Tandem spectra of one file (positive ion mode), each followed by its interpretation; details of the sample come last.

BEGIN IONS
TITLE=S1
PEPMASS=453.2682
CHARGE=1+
125.0939 5
133.0857 5 C6H13O3+
197.1166 4 C11H17O3+
215.1274 100 C11H19O4+
216.1315 13
259.1529 10 C13H23O5+
303.1796 9 C15H27O6+
347.2047 5 C17H31O7+
391.2345 5
435.2585 30 C21H39O9+ (loss of H2O)
451.2320 12
451.2629 11
END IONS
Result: Ion C21H41O10+, likely [M+H]+ of C21H40O10; structure open. (p = 0.91). RT = 3.6 min.
Structure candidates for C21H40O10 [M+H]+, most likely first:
O=C(O)CCCCCCCC(=O)OCCOCCOCCOCCOCCOCCO (in silico), p=0.20
something else, p=0.80

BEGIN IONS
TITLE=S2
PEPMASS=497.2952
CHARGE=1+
125.0977 5
133.0844 7 C6H13O3+
177.1115 4 C8H17O4+
197.1173 7 C11H17O3+
215.1267 100 C11H19O4+
216.1298 13
259.1520 10 C13H23O5+
303.1803 10 C15H27O6+
347.2041 6 C17H31O7+
391.2307 5 C19H35O8+
435.2557 6 C21H39O9+ (loss of C2H6O2)
479.2834 29 C23H43O10+ (loss of H2O)
480.2858 8
495.2572 5
497.2972 8 C23H45O11+ (precursor)
END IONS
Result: The ion is C23H45O11+. (p = 0.95). RT = 3.6 min

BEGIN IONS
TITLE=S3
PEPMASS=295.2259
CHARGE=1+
79.0542 8
91.0534 5 C7H7+
93.0710 6
95.0850 9 C7H11+
97.0674 5
99.0802 12 C6H11O+
107.0896 6
109.1033 6
113.0949 4
121.1012 8 C9H13+
131.0873 4
135.1172 14 C10H15+
147.0946 5
147.1159 5 C11H15+
149.1325 5 C11H17+
151.1102 20 C10H15O+
161.1332 11
163.1131 6
177.1154 4
179.1421 70 C12H19O+
180.1465 22
235.1703 5
277.2153 100 C18H29O2+ (loss of H2O)
278.2224 24
END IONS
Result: C18H30O3, [M+H]+: FA 18:3;O or an isomer (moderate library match). The places of the oxygens and of any double bond are not determined. (fatty acid). RT = 5.9 min

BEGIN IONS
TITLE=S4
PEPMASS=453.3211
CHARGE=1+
89.0594 100
113.1333 19
117.0902 11 C6H13O2+
124.0815 11
133.0845 97
149.0618 7
149.0963 14 C10H13O+
155.0986 12
166.0838 12
177.1101 50
177.1588 9
187.1494 9
195.1085 11
196.1138 8
199.1251 8
217.1172 9
217.1570 11 C15H21O+
220.1003 7
221.1423 18
230.1318 9
250.1873 12
251.0835 7
267.1773 8
299.1992 9
303.2351 11
303.6770 9
365.3087 9
391.3087 7
415.2580 7
415.3175 8
419.2903 8
440.2256 9
450.7872 25
451.2535 10
451.3033 22
451.3672 14
END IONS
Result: The ion is C26H45O6+. (p = 0.93). RT = 6.5 min

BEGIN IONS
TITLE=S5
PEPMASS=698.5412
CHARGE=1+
89.0608 5
311.2943 100 C20H39O2+
312.2976 19
419.2224 4
681.5151 13
682.5134 5
698.5422 42 C36H76NO11+ (precursor)
END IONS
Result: The ion is C36H76NO11+. This ion alone may not settle the call. (p = 0.92). RT = 7.9 min

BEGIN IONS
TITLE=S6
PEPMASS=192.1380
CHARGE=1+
100.0781 5
109.0750 5
109.1037 4
119.0479 36 C8H7O+ (loss of C4H11N)
135.0135 4
151.0903 3
192.1373 100 C12H18NO+ (precursor)
END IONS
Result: The ion is C12H18NO+. Likely class: Benzene and substituted derivatives. (p = 0.97). RT = 9.3 min
